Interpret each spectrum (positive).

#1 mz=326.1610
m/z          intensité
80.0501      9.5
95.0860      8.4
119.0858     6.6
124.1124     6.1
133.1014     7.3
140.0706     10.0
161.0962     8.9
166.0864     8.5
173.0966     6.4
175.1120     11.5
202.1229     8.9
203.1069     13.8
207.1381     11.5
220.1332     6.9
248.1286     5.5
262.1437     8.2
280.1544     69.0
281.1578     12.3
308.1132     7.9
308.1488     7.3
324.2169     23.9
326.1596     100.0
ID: Likely formula C16H23NO6 ([M+H]+, ion C16H24NO6+). Likely class: Carboxylic acids and derivatives. Estimated probability 0.95. Observed at 4.3 min.
Peak formulas, by exact mass: 80.0501: C5H6N+; 95.0860: C7H11+; 119.0858: C9H11+; 124.1124: C8H14N+; 133.1014: C10H13+; 140.0706: C7H10NO2+; 161.0962: C11H13O+; 166.0864: C9H12NO2+; 173.0966: C12H13O+; 175.1120: C12H15O+; 202.1229: C13H16NO+; 203.1069: C13H15O2+; 207.1381: C13H19O2+; 220.1332: C13H18NO2+; 248.1286: C14H18NO3+ (loss of C2H6O3); 262.1437: C15H20NO3+ (loss of CH2O2 + H2O); 280.1544: C15H22NO4+ (loss of CH2O2); 308.1488: C16H22NO5+ (loss of H2O); 326.1596: C16H24NO6+ (precursor)

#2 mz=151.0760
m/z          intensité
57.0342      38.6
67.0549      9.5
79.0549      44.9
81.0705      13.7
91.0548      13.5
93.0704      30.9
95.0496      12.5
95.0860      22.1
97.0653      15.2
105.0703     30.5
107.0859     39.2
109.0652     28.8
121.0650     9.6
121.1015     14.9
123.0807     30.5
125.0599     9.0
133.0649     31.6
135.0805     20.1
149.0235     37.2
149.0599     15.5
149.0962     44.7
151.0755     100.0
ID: Composition C9H11O2+; not identified further. Estimated probability 1.00. Observed at 4.5 min.
Peak formulas, by exact mass: 57.0342: C3H5O+ (loss of C6H6O); 67.0549: C5H7+ (loss of C4H4O2); 79.0549: C6H7+ (loss of C3H4O2); 81.0705: C6H9+ (loss of C3H2O2); 91.0548: C7H7+ (loss of C2H4O2); 93.0704: C7H9+ (loss of C2H2O2); 95.0496: C6H7O+ (loss of C3H4O); 95.0860: C7H11+ (loss of C2O2); 97.0653: C6H9O+ (loss of C3H2O); 105.0703: C8H9+ (loss of CH2O2); 107.0859: C8H11+ (loss of CO2); 109.0652: C7H9O+ (loss of C2H2O); 121.0650: C8H9O+ (loss of CH2O); 123.0807: C8H11O+ (loss of CO); 125.0599: C7H9O2+ (loss of C2H2); 133.0649: C9H9O+ (loss of H2O); 151.0755: C9H11O2+ (precursor)

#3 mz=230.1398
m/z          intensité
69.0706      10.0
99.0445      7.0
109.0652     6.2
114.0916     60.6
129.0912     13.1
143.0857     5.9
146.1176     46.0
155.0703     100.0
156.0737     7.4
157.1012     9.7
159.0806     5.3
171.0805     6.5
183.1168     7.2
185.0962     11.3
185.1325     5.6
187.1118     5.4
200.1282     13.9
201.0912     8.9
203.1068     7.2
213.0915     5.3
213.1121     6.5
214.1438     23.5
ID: Composition C11H20NO4+; not identified further. Estimated probability 1.00. Observed at 4.2 min.
Peak formulas, by exact mass: 69.0706: C5H9+; 99.0445: C5H7O2+; 109.0652: C7H9O+; 129.0912: C7H13O2+; 155.0703: C8H11O3+ (loss of C3H9NO); 159.0806: C11H11O+ (loss of H9NO3); 200.1282: C10H18NO3+ (loss of CH2O); 213.1121: C11H17O4+ (loss of NH3)

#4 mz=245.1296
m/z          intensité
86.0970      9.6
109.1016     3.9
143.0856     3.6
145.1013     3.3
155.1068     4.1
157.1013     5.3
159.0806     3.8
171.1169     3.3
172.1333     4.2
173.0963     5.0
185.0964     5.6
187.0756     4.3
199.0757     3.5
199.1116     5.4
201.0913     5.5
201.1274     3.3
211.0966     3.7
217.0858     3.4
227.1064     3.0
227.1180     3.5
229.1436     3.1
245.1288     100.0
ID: Ion formula probably C14H17N2O2+. Estimated probability 0.81. Observed at 4.4 min.
Peak formulas, by exact mass: 86.0970: C5H12N+; 109.1016: C8H13+; 143.0856: C11H11+; 145.1013: C11H13+; 157.1013: C12H13+ (loss of C2H4N2O2); 159.0806: C11H11O+ (loss of C3H6N2O); 171.1169: C13H15+ (loss of CH2N2O2); 173.0963: C12H13O+ (loss of C2H4N2O); 185.0964: C13H13O+ (loss of CH4N2O); 187.0756: C12H11O2+ (loss of C2H6N2); 199.0757: C13H11O2+ (loss of CH6N2); 201.0913: C13H13O2+ (loss of CH4N2); 227.1180: C14H15N2O+ (loss of H2O); 245.1288: C14H17N2O2+ (precursor)

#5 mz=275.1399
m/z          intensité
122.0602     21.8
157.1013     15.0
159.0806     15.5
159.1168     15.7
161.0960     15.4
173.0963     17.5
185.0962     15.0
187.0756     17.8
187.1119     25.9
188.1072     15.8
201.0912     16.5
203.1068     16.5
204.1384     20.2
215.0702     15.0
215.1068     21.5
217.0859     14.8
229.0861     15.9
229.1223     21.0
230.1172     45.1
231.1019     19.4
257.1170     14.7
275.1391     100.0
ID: Ion formula probably C15H19N2O3+. Estimated probability 0.64. Observed at 4.5 min.
Peak formulas, by exact mass: 122.0602: C7H8NO+; 157.1013: C12H13+; 159.0806: C11H11O+; 159.1168: C12H15+; 161.0960: C11H13O+; 173.0963: C12H13O+; 185.0962: C13H13O+ (loss of C2H6N2O2); 187.0756: C12H11O2+ (loss of C3H8N2O); 187.1119: C13H15O+ (loss of C2H4N2O2); 188.1072: C12H14NO+ (loss of C3H5NO2); 201.0912: C13H13O2+ (loss of C2H6N2O); 203.1068: C13H15O2+ (loss of C2H4N2O); 204.1384: C13H18NO+ (loss of C2HNO2); 215.0702: C13H11O3+ (loss of C2H8N2); 215.1068: C14H15O2+ (loss of CH4N2O); 217.0859: C13H13O3+ (loss of C2H6N2); 229.0861: C14H13O3+ (loss of CH6N2); 230.1172: C14H16NO2+ (loss of CH3NO); 231.1019: C14H15O3+ (loss of CH4N2); 275.1391: C15H19N2O3+ (precursor)

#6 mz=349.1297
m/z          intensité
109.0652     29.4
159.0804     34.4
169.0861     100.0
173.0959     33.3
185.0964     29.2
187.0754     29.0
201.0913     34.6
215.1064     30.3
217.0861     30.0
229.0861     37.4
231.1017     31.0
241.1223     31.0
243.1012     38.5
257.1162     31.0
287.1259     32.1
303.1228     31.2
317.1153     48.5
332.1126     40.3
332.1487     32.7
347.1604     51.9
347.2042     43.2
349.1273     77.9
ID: Likely formula C18H20O7 ([M+H]+, ion C18H21O7+). Estimated probability 0.93. Observed at 4.4 min.
Peak formulas, by exact mass: 109.0652: C7H9O+; 159.0804: C11H11O+; 169.0861: C9H13O3+; 173.0959: C12H13O+; 185.0964: C13H13O+; 187.0754: C12H11O2+; 201.0913: C13H13O2+; 215.1064: C14H15O2+; 217.0861: C13H13O3+; 229.0861: C14H13O3+; 231.1017: C14H15O3+; 241.1223: C16H17O2+; 243.1012: C15H15O3+; 303.1228: C17H19O5+ (loss of CH2O2); 349.1273: C18H21O7+ (precursor)

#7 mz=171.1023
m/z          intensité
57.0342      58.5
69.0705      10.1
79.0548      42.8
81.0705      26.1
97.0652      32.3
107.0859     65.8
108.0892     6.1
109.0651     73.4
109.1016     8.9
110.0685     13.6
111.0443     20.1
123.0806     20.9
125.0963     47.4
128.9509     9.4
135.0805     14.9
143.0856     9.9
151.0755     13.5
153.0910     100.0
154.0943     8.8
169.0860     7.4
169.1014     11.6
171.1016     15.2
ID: Composition C9H15O3+; not identified further. Estimated probability 1.00. Observed at 4.5 min.
Peak formulas, by exact mass: 57.0342: C3H5O+; 69.0705: C5H9+; 79.0548: C6H7+ (loss of C3H8O3); 81.0705: C6H9+ (loss of C3H6O3); 97.0652: C6H9O+ (loss of C3H6O2); 107.0859: C8H11+ (loss of CH2O2 + H2O); 109.0651: C7H9O+ (loss of C2H6O2); 109.1016: C8H13+ (loss of CH2O3); 111.0443: C6H7O2+ (loss of C3H8O); 123.0806: C8H11O+ (loss of CH4O2); 125.0963: C8H13O+ (loss of CH2O2); 135.0805: C9H11O+ (loss of 2 H2O); 153.0910: C9H13O2+ (loss of H2O); 171.1016: C9H15O3+ (precursor)

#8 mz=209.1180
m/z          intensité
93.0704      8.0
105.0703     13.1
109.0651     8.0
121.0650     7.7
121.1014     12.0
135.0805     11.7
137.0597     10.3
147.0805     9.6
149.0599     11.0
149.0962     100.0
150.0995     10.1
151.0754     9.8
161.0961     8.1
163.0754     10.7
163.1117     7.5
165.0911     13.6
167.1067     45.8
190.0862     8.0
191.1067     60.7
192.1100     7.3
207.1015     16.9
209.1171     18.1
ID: Composition C12H17O3+; not identified further. Estimated probability 1.00. Observed at 4.5 min.
Peak formulas, by exact mass: 93.0704: C7H9+; 105.0703: C8H9+; 109.0651: C7H9O+; 121.0650: C8H9O+ (loss of C4H8O2); 121.1014: C9H13+ (loss of C3H4O3); 135.0805: C9H11O+ (loss of C3H6O2); 137.0597: C8H9O2+ (loss of C4H8O); 147.0805: C10H11O+ (loss of C2H6O2); 149.0599: C9H9O2+ (loss of C3H8O); 149.0962: C10H13O+ (loss of C2H4O2); 151.0754: C9H11O2+ (loss of C3H6O); 161.0961: C11H13O+ (loss of CH4O2); 163.0754: C10H11O2+ (loss of C2H6O); 163.1117: C11H15O+ (loss of CH2O2); 165.0911: C10H13O2+ (loss of C2H4O); 167.1067: C10H15O2+ (loss of C2H2O); 191.1067: C12H15O2+ (loss of H2O); 209.1171: C12H17O3+ (precursor)

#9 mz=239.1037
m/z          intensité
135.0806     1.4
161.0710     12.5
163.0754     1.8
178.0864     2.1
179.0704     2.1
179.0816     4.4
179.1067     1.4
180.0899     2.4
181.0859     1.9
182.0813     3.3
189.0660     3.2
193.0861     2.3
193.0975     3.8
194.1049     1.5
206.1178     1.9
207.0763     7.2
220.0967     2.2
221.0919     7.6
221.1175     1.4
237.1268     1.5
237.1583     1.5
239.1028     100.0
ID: Composition C11H15N2O4+; not identified further. Estimated probability 1.00. Observed at 4.3 min.
Peak formulas, by exact mass: 135.0806: C9H11O+; 161.0710: C9H9N2O+ (loss of C2H6O3); 178.0864: C10H12NO2+ (loss of CH3NO2); 179.0704: C10H11O3+ (loss of CH4N2O); 179.0816: C9H11N2O2+ (loss of C2H4O2); 180.0899: C9H12N2O2+•; 181.0859: C10H13O3+ (loss of CH2N2O); 182.0813: C9H12NO3+ (loss of C2H3NO); 189.0660: C10H9N2O2+ (loss of CH6O2); 193.0975: C10H13N2O2+ (loss of CH2O2); 194.1049: C10H14N2O2+•; 207.0763: C10H11N2O3+ (loss of CH4O); 221.0919: C11H13N2O3+ (loss of H2O); 239.1028: C11H15N2O4+ (precursor)

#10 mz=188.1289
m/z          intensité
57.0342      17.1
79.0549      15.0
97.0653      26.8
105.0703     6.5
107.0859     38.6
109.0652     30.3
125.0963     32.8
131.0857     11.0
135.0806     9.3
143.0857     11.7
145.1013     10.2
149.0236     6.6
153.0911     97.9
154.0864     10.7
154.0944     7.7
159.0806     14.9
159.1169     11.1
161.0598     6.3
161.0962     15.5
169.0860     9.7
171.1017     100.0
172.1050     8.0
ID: Likely formula C9H14O3 ([M+NH4]+, ion C9H18NO3+). Estimated probability 0.99. Observed at 4.5 min.
Peak formulas, by exact mass: 57.0342: C3H5O+; 79.0549: C6H7+; 97.0653: C6H9O+ (loss of C3H9NO2); 105.0703: C8H9+ (loss of CH9NO3); 107.0859: C8H11+ (loss of CH7NO3); 109.0652: C7H9O+ (loss of C2H9NO2); 125.0963: C8H13O+ (loss of CH5NO2); 135.0806: C9H11O+ (loss of 2 H2O + NH3); 153.0911: C9H13O2+ (loss of H2O + NH3); 154.0864: C8H12NO2+ (loss of CH6O); 171.1017: C9H15O3+ (loss of NH3)

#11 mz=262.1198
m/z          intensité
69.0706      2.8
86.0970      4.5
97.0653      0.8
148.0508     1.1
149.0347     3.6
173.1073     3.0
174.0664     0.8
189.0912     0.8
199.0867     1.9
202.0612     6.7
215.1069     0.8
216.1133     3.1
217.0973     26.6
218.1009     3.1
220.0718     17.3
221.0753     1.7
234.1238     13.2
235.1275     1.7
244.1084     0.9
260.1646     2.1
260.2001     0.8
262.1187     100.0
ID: Neutral formula C13H15N3O3 ([M+H]+); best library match Imazapyr, SMILES CC(C)C1(C)N=C(c2ncccc2C(=O)O)NC1=O. Observed at 4.2 min.
Peak formulas, by exact mass: 69.0706: C5H9+; 86.0970: C5H12N+; 97.0653: C6H9O+; 148.0508: C7H6N3O+; 149.0347: C7H5N2O2+; 173.1073: C11H13N2+ (loss of C2H3NO3); 174.0664: C9H8N3O+ (loss of C4H8O2); 199.0867: C12H11N2O+ (loss of CH5NO2); 202.0612: C10H8N3O2+ (loss of C3H8O); 216.1133: C12H14N3O+ (loss of CH2O2); 217.0973: C12H13N2O2+ (loss of CH3NO); 220.0718: C10H10N3O3+ (loss of C3H6); 234.1238: C12H16N3O2+ (loss of CO); 244.1084: C13H14N3O2+ (loss of H2O); 262.1187: C13H16N3O3+ (precursor)

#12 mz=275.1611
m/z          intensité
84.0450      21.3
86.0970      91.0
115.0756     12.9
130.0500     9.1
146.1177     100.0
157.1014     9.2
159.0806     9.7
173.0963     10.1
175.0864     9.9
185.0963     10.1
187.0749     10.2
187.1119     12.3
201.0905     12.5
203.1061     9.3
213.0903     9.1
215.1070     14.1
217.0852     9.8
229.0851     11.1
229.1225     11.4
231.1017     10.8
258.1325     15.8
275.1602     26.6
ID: Likely formula C12H22N2O5 ([M+H]+, ion C12H23N2O5+). Likely class: Carboxylic acids and derivatives. Estimated probability 0.95. Observed at 4.2 min.
Peak formulas, by exact mass: 84.0450: C4H6NO+; 86.0970: C5H12N+; 115.0756: C6H11O2+; 130.0500: C5H8NO3+; 146.1177: C7H16NO2+; 159.0806: C11H11O+; 175.0864: C10H11N2O+; 275.1602: C12H23N2O5+ (precursor)

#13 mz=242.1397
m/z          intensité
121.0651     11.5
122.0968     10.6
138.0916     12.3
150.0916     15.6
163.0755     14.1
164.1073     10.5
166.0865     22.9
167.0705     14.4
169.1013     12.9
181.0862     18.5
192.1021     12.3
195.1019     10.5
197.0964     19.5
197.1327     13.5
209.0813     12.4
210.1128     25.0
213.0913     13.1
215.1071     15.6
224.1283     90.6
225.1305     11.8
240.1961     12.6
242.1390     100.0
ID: Composition C12H20NO4+; not identified further. Estimated probability 1.00. Observed at 4.4 min.
Peak formulas, by exact mass: 121.0651: C8H9O+; 122.0968: C8H12N+; 138.0916: C8H12NO+; 150.0916: C9H12NO+ (loss of C3H8O3); 163.0755: C10H11O2+ (loss of C2H9NO2); 164.1073: C10H14NO+ (loss of C2H6O3); 166.0865: C9H12NO2+ (loss of C3H8O2); 167.0705: C9H11O3+ (loss of C3H9NO); 181.0862: C10H13O3+ (loss of C2H7NO); 192.1021: C11H14NO2+ (loss of CH6O2); 195.1019: C11H15O3+ (loss of CH5NO); 210.1128: C11H16NO3+ (loss of CH4O); 224.1283: C12H18NO3+ (loss of H2O); 242.1390: C12H20NO4+ (precursor)

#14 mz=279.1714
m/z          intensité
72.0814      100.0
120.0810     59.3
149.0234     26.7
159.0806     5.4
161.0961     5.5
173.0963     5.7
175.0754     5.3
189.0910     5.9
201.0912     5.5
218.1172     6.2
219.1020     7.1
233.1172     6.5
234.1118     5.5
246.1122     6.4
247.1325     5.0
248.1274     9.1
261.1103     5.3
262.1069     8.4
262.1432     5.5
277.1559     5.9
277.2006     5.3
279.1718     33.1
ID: Likely formula C15H22N2O3 ([M+H]+, ion C15H23N2O3+). Estimated probability 0.84. Observed at 4.4 min.
Peak formulas, by exact mass: 72.0814: C4H10N+; 120.0810: C8H10N+; 149.0234: C8H5O3+; 159.0806: C11H11O+; 161.0961: C11H13O+; 173.0963: C12H13O+; 175.0754: C11H11O2+; 189.0910: C12H13O2+ (loss of C3H10N2O); 201.0912: C13H13O2+ (loss of C2H10N2O); 218.1172: C13H16NO2+ (loss of C2H7NO); 219.1020: C13H15O3+ (loss of C2H8N2); 233.1172: C14H17O3+ (loss of CH6N2); 279.1718: C15H23N2O3+ (precursor)

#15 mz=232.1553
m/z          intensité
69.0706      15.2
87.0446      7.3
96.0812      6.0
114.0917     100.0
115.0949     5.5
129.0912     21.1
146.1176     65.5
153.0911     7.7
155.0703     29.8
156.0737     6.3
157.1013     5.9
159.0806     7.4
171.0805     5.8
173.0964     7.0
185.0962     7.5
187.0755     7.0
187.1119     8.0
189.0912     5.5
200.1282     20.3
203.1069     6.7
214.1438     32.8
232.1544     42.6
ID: Composition C11H22NO4+; not identified further. Estimated probability 1.00. Observed at 4.2 min.
Peak formulas, by exact mass: 69.0706: C5H9+; 87.0446: C4H7O2+; 96.0812: C6H10N+; 114.0917: C6H12NO+; 129.0912: C7H13O2+; 146.1176: C7H16NO2+ (loss of C4H6O2); 153.0911: C9H13O2+ (loss of C2H9NO2); 155.0703: C8H11O3+ (loss of C3H11NO); 200.1282: C10H18NO3+ (loss of CH4O); 214.1438: C11H20NO3+ (loss of H2O); 232.1544: C11H22NO4+ (precursor)

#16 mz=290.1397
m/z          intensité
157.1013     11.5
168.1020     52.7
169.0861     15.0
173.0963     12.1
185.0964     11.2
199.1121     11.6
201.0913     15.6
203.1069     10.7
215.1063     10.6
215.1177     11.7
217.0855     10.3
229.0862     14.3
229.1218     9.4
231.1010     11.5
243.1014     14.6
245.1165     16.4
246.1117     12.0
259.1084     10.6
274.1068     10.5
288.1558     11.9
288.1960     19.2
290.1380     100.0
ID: Composition C16H20NO4+; not identified further. Estimated probability 0.96. Observed at 4.2 min.
Peak formulas, by exact mass: 157.1013: C12H13+; 168.1020: C9H14NO2+; 169.0861: C9H13O3+; 173.0963: C12H13O+; 185.0964: C13H13O+; 199.1121: C14H15O+ (loss of C2H5NO3); 201.0913: C13H13O2+ (loss of C3H7NO2); 203.1069: C13H15O2+ (loss of C3H5NO2); 215.1063: C14H15O2+ (loss of C2H5NO2); 217.0855: C13H13O3+ (loss of C3H7NO); 229.0862: C14H13O3+ (loss of C2H7NO); 243.1014: C15H15O3+ (loss of CH5NO); 274.1068: C15H16NO4+ (loss of CH4); 290.1380: C16H20NO4+ (precursor)

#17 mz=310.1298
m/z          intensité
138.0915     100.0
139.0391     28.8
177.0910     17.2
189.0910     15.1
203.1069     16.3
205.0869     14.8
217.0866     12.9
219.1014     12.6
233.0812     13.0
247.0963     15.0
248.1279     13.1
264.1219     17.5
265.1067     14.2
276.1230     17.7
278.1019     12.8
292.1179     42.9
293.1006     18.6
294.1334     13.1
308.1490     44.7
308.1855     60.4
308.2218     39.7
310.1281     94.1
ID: Composition C15H20NO6+; not identified further. Estimated probability 0.98. Observed at 4.2 min.
Peak formulas, by exact mass: 138.0915: C8H12NO+; 139.0391: C7H7O3+; 177.0910: C11H13O2+; 189.0910: C12H13O2+; 203.1069: C13H15O2+; 205.0869: C12H13O3+; 217.0866: C13H13O3+ (loss of C2H7NO3); 219.1014: C13H15O3+ (loss of C2H5NO3); 233.0812: C13H13O4+ (loss of C2H7NO2); 247.0963: C14H15O4+ (loss of CH5NO2); 248.1279: C14H18NO3+ (loss of CH2O3); 265.1067: C14H17O5+ (loss of CH3NO); 278.1019: C14H16NO5+ (loss of CH4O); 292.1179: C15H18NO5+ (loss of H2O); 310.1281: C15H20NO6+ (precursor)

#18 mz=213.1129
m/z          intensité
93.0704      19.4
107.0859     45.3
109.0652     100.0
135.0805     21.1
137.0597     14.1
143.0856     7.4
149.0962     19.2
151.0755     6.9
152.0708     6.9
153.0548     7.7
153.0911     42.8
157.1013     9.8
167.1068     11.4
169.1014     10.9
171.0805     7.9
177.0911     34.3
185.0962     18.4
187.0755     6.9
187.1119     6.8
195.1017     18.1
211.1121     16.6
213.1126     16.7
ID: Likely formula C11H16O4 ([M+H]+, ion C11H17O4+). Estimated probability 0.84. Observed at 4.2 min.
Peak formulas, by exact mass: 93.0704: C7H9+; 107.0859: C8H11+; 109.0652: C7H9O+; 135.0805: C9H11O+ (loss of C2H6O3); 137.0597: C8H9O2+ (loss of C3H8O2); 149.0962: C10H13O+ (loss of CH2O2 + H2O); 151.0755: C9H11O2+ (loss of C2H6O2); 153.0548: C8H9O3+ (loss of C3H8O); 153.0911: C9H13O2+ (loss of C2H4O2); 167.1068: C10H15O2+ (loss of CH2O2); 177.0911: C11H13O2+ (loss of 2 H2O); 195.1017: C11H15O3+ (loss of H2O); 213.1126: C11H17O4+ (precursor)

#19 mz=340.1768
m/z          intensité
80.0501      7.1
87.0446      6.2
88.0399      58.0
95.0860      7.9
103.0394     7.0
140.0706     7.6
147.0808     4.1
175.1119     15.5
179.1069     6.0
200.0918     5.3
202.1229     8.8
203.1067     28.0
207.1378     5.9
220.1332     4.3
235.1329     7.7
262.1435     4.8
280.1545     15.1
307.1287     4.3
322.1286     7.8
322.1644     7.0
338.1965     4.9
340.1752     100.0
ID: Likely formula C17H25NO6 ([M+H]+, ion C17H26NO6+). Estimated probability 0.84. Observed at 4.3 min.
Peak formulas, by exact mass: 80.0501: C5H6N+; 87.0446: C4H7O2+; 88.0399: C3H6NO2+; 95.0860: C7H11+; 103.0394: C4H7O3+; 140.0706: C7H10NO2+; 147.0808: C10H11O+; 175.1119: C12H15O+; 179.1069: C11H15O2+; 200.0918: C9H14NO4+; 202.1229: C13H16NO+; 203.1067: C13H15O2+; 207.1378: C13H19O2+; 220.1332: C13H18NO2+; 235.1329: C14H19O3+; 262.1435: C15H20NO3+ (loss of C2H6O3); 280.1545: C15H22NO4+ (loss of C2H4O2); 322.1644: C17H24NO5+ (loss of H2O); 340.1752: C17H26NO6+ (precursor)

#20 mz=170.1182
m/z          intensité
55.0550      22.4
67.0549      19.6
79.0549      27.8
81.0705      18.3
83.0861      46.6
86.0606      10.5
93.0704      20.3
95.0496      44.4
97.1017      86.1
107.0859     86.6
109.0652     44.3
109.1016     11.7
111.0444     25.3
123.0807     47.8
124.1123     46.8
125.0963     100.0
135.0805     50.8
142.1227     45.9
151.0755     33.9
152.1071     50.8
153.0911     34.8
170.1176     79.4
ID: Composition C9H16NO2+; not identified further. Estimated probability 1.00. Observed at 4.2 min.
Peak formulas, by exact mass: 55.0550: C4H7+; 67.0549: C5H7+; 79.0549: C6H7+ (loss of C3H9NO2); 81.0705: C6H9+ (loss of C3H7NO2); 83.0861: C6H11+ (loss of C3H5NO2); 86.0606: C4H8NO+ (loss of C5H8O); 93.0704: C7H9+ (loss of C2H7NO2); 95.0496: C6H7O+ (loss of C3H9NO); 97.1017: C7H13+ (loss of C2H3NO2); 107.0859: C8H11+ (loss of CH5NO2); 109.0652: C7H9O+ (loss of C2H7NO); 109.1016: C8H13+ (loss of CH3NO2); 111.0444: C6H7O2+ (loss of C3H9N); 123.0807: C8H11O+ (loss of CH5NO); 124.1123: C8H14N+ (loss of CH2O2); 125.0963: C8H13O+ (loss of CH3NO); 135.0805: C9H11O+ (loss of H2O + NH3); 142.1227: C8H16NO+ (loss of CO); 152.1071: C9H14NO+ (loss of H2O); 153.0911: C9H13O2+ (loss of NH3); 170.1176: C9H16NO2+ (precursor)

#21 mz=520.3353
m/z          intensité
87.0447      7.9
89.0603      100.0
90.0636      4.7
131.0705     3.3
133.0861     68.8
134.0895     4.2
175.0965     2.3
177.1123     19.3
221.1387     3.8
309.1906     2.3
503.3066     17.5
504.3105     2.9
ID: Neutral formula C22H46O12 ([M+NH4]+); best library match undecaethylene glycol, SMILES OCCOCCOCCOCCOCCOCCOCCOCCOCCOCCOCCO. Belongs to Organooxygen compounds. Observed at 4.4 min.
Peak formulas, by exact mass: 87.0447: C4H7O2+; 89.0603: C4H9O2+ (*CCOCCO); 131.0705: C6H11O3+; 133.0861: C6H13O3+ (*CCOCCOCCO); 175.0965: C8H15O4+; 177.1123: C8H17O4+ (*CCOCCOCCOCCO); 221.1387: C10H21O5+ (*CCOCCOCCOCCOCCO); 503.3066: C22H47O12+ (loss of NH3)

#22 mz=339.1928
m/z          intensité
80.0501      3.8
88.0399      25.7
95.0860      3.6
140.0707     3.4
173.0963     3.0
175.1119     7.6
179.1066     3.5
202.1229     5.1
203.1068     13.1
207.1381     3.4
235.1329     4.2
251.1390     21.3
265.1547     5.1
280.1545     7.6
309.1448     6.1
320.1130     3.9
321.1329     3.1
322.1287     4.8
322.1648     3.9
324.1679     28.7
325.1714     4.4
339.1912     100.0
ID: Ion C17H27N2O5+; neutral C17H26N2O5, RDBE 6; structure open. Observed at 4.3 min.
Peak formulas, by exact mass: 80.0501: C5H6N+; 88.0399: C3H6NO2+; 95.0860: C7H11+; 140.0707: C7H10NO2+; 173.0963: C12H13O+; 175.1119: C12H15O+; 179.1066: C11H15O2+; 202.1229: C13H16NO+; 203.1068: C13H15O2+; 207.1381: C13H19O2+; 235.1329: C14H19O3+; 251.1390: C13H19N2O3+ (loss of C4H8O2); 265.1547: C14H21N2O3+ (loss of C3H6O2); 280.1545: C15H22NO4+ (loss of C2H5NO); 309.1448: C15H21N2O5+ (loss of C2H6); 322.1648: C17H24NO5+ (loss of NH3); 324.1679: C16H24N2O5+•; 339.1912: C17H27N2O5+ (precursor)

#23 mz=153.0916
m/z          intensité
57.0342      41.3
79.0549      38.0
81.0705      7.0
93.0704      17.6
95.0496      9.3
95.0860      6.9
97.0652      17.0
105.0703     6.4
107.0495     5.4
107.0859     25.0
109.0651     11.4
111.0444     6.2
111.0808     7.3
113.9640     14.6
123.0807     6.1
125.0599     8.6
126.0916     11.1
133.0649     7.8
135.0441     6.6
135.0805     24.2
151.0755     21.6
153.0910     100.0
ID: Composition C9H13O2+; not identified further. Estimated probability 1.00. Observed at 4.5 min.
Peak formulas, by exact mass: 57.0342: C3H5O+ (loss of C6H8O); 79.0549: C6H7+ (loss of C3H6O2); 81.0705: C6H9+ (loss of C3H4O2); 93.0704: C7H9+ (loss of C2H4O2); 95.0496: C6H7O+ (loss of C3H6O); 95.0860: C7H11+ (loss of C2H2O2); 97.0652: C6H9O+ (loss of C3H4O); 105.0703: C8H9+ (loss of CH4O2); 107.0495: C7H7O+ (loss of C2H6O); 107.0859: C8H11+ (loss of CH2O2); 109.0651: C7H9O+ (loss of C2H4O); 111.0444: C6H7O2+ (loss of C3H6); 111.0808: C7H11O+ (loss of C2H2O); 123.0807: C8H11O+ (loss of CH2O); 125.0599: C7H9O2+ (loss of C2H4); 135.0805: C9H11O+ (loss of H2O); 153.0910: C9H13O2+ (precursor)

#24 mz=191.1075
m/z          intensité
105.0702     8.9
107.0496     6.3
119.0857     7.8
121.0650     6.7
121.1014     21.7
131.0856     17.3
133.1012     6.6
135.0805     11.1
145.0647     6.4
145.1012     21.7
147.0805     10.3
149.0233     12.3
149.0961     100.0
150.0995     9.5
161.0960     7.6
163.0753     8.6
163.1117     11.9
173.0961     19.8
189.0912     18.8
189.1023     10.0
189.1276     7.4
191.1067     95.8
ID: Composition C12H15O2+; not identified further. Estimated probability 1.00. Observed at 4.4 min.
Peak formulas, by exact mass: 105.0702: C8H9+ (loss of C4H6O2); 107.0496: C7H7O+ (loss of C5H8O); 119.0857: C9H11+ (loss of C3H4O2); 121.0650: C8H9O+ (loss of C4H6O); 121.1014: C9H13+ (loss of C3H2O2); 131.0856: C10H11+ (loss of C2H4O2); 133.1012: C10H13+ (loss of C2H2O2); 135.0805: C9H11O+ (loss of C3H4O); 145.0647: C10H9O+ (loss of C2H6O); 145.1012: C11H13+ (loss of CH2O2); 147.0805: C10H11O+ (loss of C2H4O); 149.0961: C10H13O+ (loss of C2H2O); 161.0960: C11H13O+ (loss of CH2O); 163.0753: C10H11O2+ (loss of C2H4); 163.1117: C11H15O+ (loss of CO); 173.0961: C12H13O+ (loss of H2O); 191.1067: C12H15O2+ (precursor)

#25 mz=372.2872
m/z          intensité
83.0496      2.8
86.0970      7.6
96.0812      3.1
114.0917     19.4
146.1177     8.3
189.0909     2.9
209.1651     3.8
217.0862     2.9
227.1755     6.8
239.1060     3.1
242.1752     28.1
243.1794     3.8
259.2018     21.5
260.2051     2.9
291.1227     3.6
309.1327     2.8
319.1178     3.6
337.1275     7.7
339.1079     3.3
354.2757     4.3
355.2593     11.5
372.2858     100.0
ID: Likely formula C19H37N3O4 ([M+H]+, ion C19H38N3O4+). Likely class: Fatty Acyls. Estimated probability 0.94. Observed at 4.4 min.
Structure candidates for C19H37N3O4 [M+H]+, most likely first: COC(=O)CCCCCNC(=O)CCCCCNC(=O)CCCCCN (in silico) (17%); something else (83%)
Peak formulas, by exact mass: 83.0496: C5H7O+; 86.0970: C5H12N+; 96.0812: C6H10N+; 114.0917: C6H12NO+; 146.1177: C7H16NO2+; 189.0909: C12H13O2+; 209.1651: C12H21N2O+; 227.1755: C12H23N2O2+; 242.1752: C13H24NO3+; 259.2018: C13H27N2O3+; 354.2757: C19H36N3O3+ (loss of H2O); 355.2593: C19H35N2O4+ (loss of NH3); 372.2858: C19H38N3O4+ (precursor)

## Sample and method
Listed for the study as a whole: Synechococcus, environmental samples
Mass spectrometer: Q Exactive HF-X
Study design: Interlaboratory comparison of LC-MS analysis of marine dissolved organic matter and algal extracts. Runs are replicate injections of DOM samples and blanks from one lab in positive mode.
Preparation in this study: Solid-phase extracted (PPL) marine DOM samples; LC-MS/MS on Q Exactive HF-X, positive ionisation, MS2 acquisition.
Method: positive mode, MS2, Q Exactive HF-X
Data set: DOM Interlab-LCMS 2021 - lab 18
Keywords: DOM, Interlab LCMS
